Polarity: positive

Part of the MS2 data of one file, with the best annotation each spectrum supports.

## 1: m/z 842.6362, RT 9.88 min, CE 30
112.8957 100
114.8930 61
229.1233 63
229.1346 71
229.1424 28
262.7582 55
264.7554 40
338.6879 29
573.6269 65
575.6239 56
No confident match or formula.

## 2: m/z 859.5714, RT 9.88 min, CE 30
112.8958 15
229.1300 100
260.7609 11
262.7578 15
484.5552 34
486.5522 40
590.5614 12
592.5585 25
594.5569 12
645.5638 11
No annotation.

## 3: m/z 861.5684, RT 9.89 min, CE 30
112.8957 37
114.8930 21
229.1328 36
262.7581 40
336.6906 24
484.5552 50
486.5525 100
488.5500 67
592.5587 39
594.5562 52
No confident match or formula.

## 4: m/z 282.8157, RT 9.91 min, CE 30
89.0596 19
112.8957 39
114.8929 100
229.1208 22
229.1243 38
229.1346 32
Unknown.

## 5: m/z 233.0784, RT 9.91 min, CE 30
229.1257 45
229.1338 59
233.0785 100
No annotation.

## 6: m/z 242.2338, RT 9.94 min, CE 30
84.0807 100 C5H10N+
112.1119 28 C7H14N+
127.1229 22 C7H15N2+
129.1386 24 C7H17N2+
141.1388 14 C8H17N2+
215.2229 44 C11H27N4+ (HCN lost)
229.1243 37
229.1297 27
229.1405 13
242.2339 40 precursor
Likely formula C12H27N5 ([M+H]+, ion C12H28N5+). Likely class: Organonitrogen compounds.
Structure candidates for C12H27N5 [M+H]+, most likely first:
- N#CCNCCCNCCCCNCCCN (in silico) (0.17)
- not listed (0.83)
